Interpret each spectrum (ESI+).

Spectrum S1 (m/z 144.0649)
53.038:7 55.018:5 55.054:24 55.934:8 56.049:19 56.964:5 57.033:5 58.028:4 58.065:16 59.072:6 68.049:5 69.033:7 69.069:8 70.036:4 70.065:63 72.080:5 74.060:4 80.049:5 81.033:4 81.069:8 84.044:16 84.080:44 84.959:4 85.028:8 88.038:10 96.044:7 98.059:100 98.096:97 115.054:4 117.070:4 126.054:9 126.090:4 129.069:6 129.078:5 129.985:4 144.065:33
Ion formula C6H10NO3+; adduct and structure open. Retention time: 107 s.
Fragment ions: 53.038 C4H5+; 55.018 C3H3O+; 55.054 C4H7+; 56.049 C3H6N+; 57.033 C3H5O+; 58.065 C3H8N+; 68.049 C4H6N+; 69.033 C4H5O+; 69.069 C5H9+; 70.065 C4H8N+; 72.080 C4H10N+; 80.049 C5H6N+; 81.033 C5H5O+; 84.044 C4H6NO+; 85.028 C4H5O2+; 88.038 C3H6NO2+; 96.044 C5H6NO+; 98.059 C5H8NO+; 126.054 C6H8NO2+; 144.065 C6H10NO3+ precursor

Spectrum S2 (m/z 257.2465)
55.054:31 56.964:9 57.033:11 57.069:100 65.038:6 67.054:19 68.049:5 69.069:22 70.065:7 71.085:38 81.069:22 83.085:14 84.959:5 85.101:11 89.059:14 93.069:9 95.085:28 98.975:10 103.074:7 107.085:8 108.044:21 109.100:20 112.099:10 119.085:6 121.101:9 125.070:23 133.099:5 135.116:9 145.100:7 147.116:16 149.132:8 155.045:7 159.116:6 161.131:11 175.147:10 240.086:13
Ion formula C16H33O2+; adduct and structure open. Retention time: 109 s.
Candidates for C16H32O2 [M+H]+, with the chance of each: Palmitic acid, CCCCCCCCCCCCCCCC(=O)O 0.07; none of these 0.93
Fragment ions: 55.054 C4H7+; 57.033 C3H5O+; 57.069 C4H9+; 65.038 C5H5+; 67.054 C5H7+; 69.069 C5H9+; 71.085 C5H11+; 81.069 C6H9+; 83.085 C6H11+; 85.101 C6H13+; 93.069 C7H9+; 95.085 C7H11+; 103.074 C5H11O2+; 107.085 C8H11+; 109.100 C8H13+; 121.101 C9H13+; 135.116 C10H15+

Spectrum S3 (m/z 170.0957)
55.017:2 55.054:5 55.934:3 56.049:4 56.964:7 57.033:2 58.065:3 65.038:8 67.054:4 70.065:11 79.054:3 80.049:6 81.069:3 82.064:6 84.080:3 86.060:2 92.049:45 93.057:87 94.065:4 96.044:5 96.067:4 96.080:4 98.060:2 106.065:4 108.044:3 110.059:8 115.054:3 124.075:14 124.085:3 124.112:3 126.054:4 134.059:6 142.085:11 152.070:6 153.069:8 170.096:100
Ion formula C12H12N+; adduct and structure open. Likely class: Benzene and substituted derivatives. Retention time: 110 s.
Fragment ions: 55.054 C4H7+; 56.049 C3H6N+; 65.038 C5H5+; 67.054 C5H7+; 70.065 C4H8N+; 80.049 C5H6N+; 82.064 C5H8N+; 92.049 C6H6N+; 93.057 C6H7N+•; 94.065 C6H8N+; 106.065 C7H8N+; 153.069 C12H9+; 170.096 C12H12N+ precursor

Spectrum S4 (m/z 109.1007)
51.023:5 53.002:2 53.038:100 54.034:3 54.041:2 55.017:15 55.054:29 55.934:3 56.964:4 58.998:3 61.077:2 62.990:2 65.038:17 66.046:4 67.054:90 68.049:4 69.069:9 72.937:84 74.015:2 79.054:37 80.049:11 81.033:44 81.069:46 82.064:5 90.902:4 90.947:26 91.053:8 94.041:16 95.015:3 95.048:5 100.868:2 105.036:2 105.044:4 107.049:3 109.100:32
Ion formula C8H13+; adduct and structure open. Retention time: 111 s.
Fragment ions: 51.023 C4H3+; 53.038 C4H5+; 55.054 C4H7+; 65.038 C5H5+; 67.054 C5H7+; 69.069 C5H9+; 79.054 C6H7+; 81.069 C6H9+; 109.100 C8H13+ precursor

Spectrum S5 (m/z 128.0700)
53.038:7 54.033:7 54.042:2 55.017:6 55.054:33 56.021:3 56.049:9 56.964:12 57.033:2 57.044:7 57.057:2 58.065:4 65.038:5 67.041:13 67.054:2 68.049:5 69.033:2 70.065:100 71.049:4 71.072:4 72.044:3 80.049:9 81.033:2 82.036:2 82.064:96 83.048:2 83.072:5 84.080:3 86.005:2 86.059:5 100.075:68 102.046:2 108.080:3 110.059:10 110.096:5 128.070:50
Unknown. Retention time: 111 s.

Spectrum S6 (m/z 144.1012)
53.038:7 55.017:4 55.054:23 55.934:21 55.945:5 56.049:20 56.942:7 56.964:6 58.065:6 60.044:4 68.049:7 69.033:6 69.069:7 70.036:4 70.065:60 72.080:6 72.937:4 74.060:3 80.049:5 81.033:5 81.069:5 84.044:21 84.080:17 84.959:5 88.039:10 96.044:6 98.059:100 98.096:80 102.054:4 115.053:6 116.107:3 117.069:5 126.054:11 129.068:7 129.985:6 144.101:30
Ion formula C7H14NO2+; adduct and structure open. Retention time: 112 s.
Fragment ions: 53.038 C4H5+; 55.017 C3H3O+; 55.054 C4H7+; 56.049 C3H6N+; 58.065 C3H8N+; 68.049 C4H6N+; 69.033 C4H5O+; 69.069 C5H9+; 70.065 C4H8N+; 72.080 C4H10N+; 80.049 C5H6N+; 81.033 C5H5O+; 81.069 C6H9+; 84.044 C4H6NO+; 84.080 C5H10N+; 88.039 C3H6NO2+; 96.044 C5H6NO+; 98.059 C5H8NO+; 98.096 C6H12N+; 144.101 C7H14NO2+ precursor

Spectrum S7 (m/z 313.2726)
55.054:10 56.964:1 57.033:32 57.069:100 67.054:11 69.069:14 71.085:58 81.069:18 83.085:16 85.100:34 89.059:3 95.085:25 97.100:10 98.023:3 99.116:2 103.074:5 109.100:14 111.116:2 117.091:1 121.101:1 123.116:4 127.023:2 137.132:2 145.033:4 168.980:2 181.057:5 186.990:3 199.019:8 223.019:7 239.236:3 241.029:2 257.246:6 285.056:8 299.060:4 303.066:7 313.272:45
Ion formula C19H37O3+; adduct and structure open. Likely class: Glycerolipids. Retention time: 112 s.
Fragment ions: 55.054 C4H7+; 57.033 C3H5O+; 57.069 C4H9+; 67.054 C5H7+; 69.069 C5H9+; 71.085 C5H11+; 81.069 C6H9+; 83.085 C6H11+; 85.100 C6H13+; 95.085 C7H11+; 97.100 C7H13+; 103.074 C5H11O2+; 109.100 C8H13+; 123.116 C9H15+; 257.246 C16H33O2+; 313.272 C19H37O3+ precursor

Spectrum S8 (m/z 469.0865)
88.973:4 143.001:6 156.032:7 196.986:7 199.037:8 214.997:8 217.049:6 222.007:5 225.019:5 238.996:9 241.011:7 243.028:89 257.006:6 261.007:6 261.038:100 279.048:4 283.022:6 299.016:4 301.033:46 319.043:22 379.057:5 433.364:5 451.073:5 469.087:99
Not annotated. Retention time: 112 s.

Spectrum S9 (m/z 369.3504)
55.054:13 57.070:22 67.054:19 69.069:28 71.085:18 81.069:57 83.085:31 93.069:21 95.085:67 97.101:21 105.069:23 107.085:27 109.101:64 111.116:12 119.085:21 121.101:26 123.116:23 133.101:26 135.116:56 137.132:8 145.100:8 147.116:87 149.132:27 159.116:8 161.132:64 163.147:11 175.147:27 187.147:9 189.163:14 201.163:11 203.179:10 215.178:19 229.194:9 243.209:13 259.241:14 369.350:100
Ion formula C27H45+; adduct and structure open. Likely class: Steroids and steroid derivatives. Retention time: 113 s.
Fragment ions: 55.054 C4H7+; 57.070 C4H9+; 67.054 C5H7+; 69.069 C5H9+; 71.085 C5H11+; 81.069 C6H9+; 83.085 C6H11+; 93.069 C7H9+; 95.085 C7H11+; 97.101 C7H13+; 105.069 C8H9+; 107.085 C8H11+; 109.101 C8H13+; 111.116 C8H15+; 119.085 C9H11+; 121.101 C9H13+; 123.116 C9H15+; 133.101 C10H13+; 135.116 C10H15+; 137.132 C10H17+; 145.100 C11H13+; 147.116 C11H15+; 149.132 C11H17+; 159.116 C12H15+; 161.132 C12H17+; 163.147 C12H19+; 175.147 C13H19+; 187.147 C14H19+; 189.163 C14H21+; 201.163 C15H21+; 203.179 C15H23+; 215.178 C16H23+; 229.194 C17H25+; 243.209 C18H27+; 259.241 C19H31+; 369.350 C27H45+ precursor

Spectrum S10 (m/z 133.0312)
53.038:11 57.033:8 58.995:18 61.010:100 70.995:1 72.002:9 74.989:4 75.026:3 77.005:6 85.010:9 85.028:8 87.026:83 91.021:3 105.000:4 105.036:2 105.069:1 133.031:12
C5H9O2S+; most likely C5H8O2S as [M+H]+. No structure assigned. Likely class: Lactones. Retention time: 113 s.
Candidates for C5H8O2S [M+H]+, with the chance of each: 3-methylsulfanyloxolan-2-one, CSC1CCOC1=O 0.42; none of these 0.58
Fragment ions: 53.038 C4H5+; 57.033 C3H5O+; 58.995 C2H3S+; 61.010 C2H5S+; 74.989 C2H3OS+; 77.005 C2H5OS+; 85.010 C4H5S+; 85.028 C4H5O2+; 87.026 C4H7S+; 105.000 C3H5O2S+; 133.031 C5H9O2S+ precursor

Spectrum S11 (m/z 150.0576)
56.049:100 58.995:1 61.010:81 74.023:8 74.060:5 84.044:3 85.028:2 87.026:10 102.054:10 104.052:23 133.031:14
Neutral formula C5H11NO2S ([M+H]+); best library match Methionine, SMILES CSCCC(N)C(=O)O. Class: Organic acids and derivatives > Carboxylic acids and derivatives. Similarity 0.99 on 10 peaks. Retention time: 113 s.
Fragment ions: 56.049 C3H6N+; 58.995 C2H3S+; 61.010 C2H5S+; 74.023 C2H4NO2+; 74.060 C3H8NO+; 84.044 C4H6NO+; 85.028 C4H5O2+; 87.026 C4H7S+; 102.054 C4H8NO2+; 104.052 C4H10NS+; 133.031 C5H9O2S+

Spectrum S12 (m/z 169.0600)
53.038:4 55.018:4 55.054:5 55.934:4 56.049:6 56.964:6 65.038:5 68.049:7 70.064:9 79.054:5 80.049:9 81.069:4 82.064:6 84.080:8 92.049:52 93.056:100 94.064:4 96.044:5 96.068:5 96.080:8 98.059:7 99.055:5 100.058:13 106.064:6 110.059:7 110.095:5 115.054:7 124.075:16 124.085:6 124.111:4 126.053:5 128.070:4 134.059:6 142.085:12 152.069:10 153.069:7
C7H9N2O3+; most likely C7H8N2O3 as [M+H]+. No structure assigned. Retention time: 114 s.
Fragment ions: 55.054 C4H7+; 56.049 C3H6N+; 65.038 C5H5+; 68.049 C4H6N+; 70.064 C4H8N+; 79.054 C6H7+; 80.049 C5H6N+; 82.064 C5H8N+; 92.049 C6H6N+; 93.056 C6H7N+•; 94.064 C6H8N+; 96.044 C5H6NO+; 98.059 C5H8NO+; 99.055 C4H7N2O+; 110.059 C6H8NO+; 126.053 C6H8NO2+

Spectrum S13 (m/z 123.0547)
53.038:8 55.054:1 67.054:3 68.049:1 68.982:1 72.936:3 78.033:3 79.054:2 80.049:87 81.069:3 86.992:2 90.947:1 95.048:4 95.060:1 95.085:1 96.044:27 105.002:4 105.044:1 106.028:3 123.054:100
C6H6N2O, seen as [M+H]+. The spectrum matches Nicotinamide, c1(C(N)=O)cccnc1 (MSI level 2). (Organoheterocyclic compounds > Pyridines and derivatives). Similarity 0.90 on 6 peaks. Retention time: 114 s.
Fragment ions: 53.038 C4H5+; 68.049 C4H6N+; 78.033 C5H4N+; 80.049 C5H6N+; 96.044 C5H6NO+; 105.044 C6H5N2+; 106.028 C6H4NO+; 123.054 C6H7N2O+ precursor

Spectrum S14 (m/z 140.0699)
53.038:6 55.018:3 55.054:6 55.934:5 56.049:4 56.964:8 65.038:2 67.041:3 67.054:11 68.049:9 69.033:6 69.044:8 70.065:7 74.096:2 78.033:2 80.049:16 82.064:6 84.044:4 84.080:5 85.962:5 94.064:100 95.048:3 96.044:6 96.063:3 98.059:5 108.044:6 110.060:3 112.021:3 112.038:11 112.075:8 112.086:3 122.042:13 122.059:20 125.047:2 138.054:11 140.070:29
Ion formula C7H10NO2+; adduct and structure open. Retention time: 115 s.
Fragment ions: 53.038 C4H5+; 55.054 C4H7+; 67.054 C5H7+; 68.049 C4H6N+; 69.033 C4H5O+; 70.065 C4H8N+; 80.049 C5H6N+; 82.064 C5H8N+; 84.080 C5H10N+; 94.064 C6H8N+; 96.044 C5H6NO+; 98.059 C5H8NO+; 108.044 C6H6NO+; 112.038 C5H6NO2+; 112.075 C6H10NO+; 122.059 C7H8NO+; 140.070 C7H10NO2+ precursor

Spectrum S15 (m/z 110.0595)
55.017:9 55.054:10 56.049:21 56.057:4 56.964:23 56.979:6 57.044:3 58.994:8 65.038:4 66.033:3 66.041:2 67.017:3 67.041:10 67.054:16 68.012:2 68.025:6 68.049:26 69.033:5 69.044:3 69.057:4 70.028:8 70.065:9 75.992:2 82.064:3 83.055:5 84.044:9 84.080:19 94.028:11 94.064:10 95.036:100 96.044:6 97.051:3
Ion formula C6H8NO+; adduct and structure open. May be an in-source fragment. Retention time: 115 s.
Fragment ions: 55.017 C3H3O+; 55.054 C4H7+; 56.049 C3H6N+; 65.038 C5H5+; 67.054 C5H7+; 68.049 C4H6N+; 69.033 C4H5O+; 70.028 C3H4NO+; 84.044 C4H6NO+; 94.028 C5H4NO+; 95.036 C5H5NO+•; 96.044 C5H6NO+

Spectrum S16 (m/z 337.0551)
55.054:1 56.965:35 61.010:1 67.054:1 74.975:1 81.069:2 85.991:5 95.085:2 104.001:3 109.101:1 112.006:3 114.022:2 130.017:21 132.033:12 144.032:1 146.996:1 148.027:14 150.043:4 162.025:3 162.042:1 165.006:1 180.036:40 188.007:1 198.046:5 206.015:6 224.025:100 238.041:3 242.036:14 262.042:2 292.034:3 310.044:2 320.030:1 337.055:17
Unassigned. Retention time: 115 s.

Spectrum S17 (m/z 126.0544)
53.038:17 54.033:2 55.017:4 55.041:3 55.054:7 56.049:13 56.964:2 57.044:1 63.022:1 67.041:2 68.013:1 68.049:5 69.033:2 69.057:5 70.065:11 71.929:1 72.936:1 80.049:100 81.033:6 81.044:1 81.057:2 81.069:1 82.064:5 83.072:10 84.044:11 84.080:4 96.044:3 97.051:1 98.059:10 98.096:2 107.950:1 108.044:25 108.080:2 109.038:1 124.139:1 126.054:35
Ion formula C6H8NO2+; adduct and structure open. Retention time: 115 s.
Fragment ions: 53.038 C4H5+; 55.017 C3H3O+; 55.054 C4H7+; 56.049 C3H6N+; 68.049 C4H6N+; 70.065 C4H8N+; 80.049 C5H6N+; 81.033 C5H5O+; 82.064 C5H8N+; 84.044 C4H6NO+; 98.059 C5H8NO+; 108.044 C6H6NO+; 126.054 C6H8NO2+ precursor

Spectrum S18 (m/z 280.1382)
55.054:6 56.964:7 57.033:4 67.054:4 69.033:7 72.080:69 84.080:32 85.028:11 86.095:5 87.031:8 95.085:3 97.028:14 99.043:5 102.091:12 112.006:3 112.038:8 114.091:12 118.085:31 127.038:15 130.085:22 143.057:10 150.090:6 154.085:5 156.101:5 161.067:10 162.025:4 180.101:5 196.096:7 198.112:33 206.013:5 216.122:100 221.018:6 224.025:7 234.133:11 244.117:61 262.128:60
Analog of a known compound (CC(C)(C)C(N)C(=O)OCC(=O)C(O)C(O)C(O)CO); mass difference -14.0157, -CH2. Formula C11H21NO7, [M+H]+. Probably one CH2 fewer (demethylated form or lower homolog); the site is not known. The link is tentative. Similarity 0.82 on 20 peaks. Retention time: 115 s.
Fragment ions: 55.054 C4H7+; 72.080 C4H10N+; 84.080 C5H10N+; 85.028 C4H5O2+; 86.095 C5H12N+; 97.028 C5H5O2+; 102.091 C5H12NO+; 114.091 C6H12NO+; 118.085 C5H12NO2+; 130.085 C6H12NO2+; 150.090 C9H12NO+; 154.085 C8H12NO2+; 156.101 C8H14NO2+; 196.096 C10H14NO3+; 198.112 C10H16NO3+; 216.122 C10H18NO4+; 234.133 C10H20NO5+; 244.117 C11H18NO5+; 262.128 C11H20NO6+

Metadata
Organism or sample type: Homo sapiens
Acquired on: Orbitrap Fusion Lumos
This injection: method: C18 HSS T3, positive mode; extract: cold ethanol protein precipitation; material: plasma (NIST RM 8231 suite); group: suite 3 material C
Dataset: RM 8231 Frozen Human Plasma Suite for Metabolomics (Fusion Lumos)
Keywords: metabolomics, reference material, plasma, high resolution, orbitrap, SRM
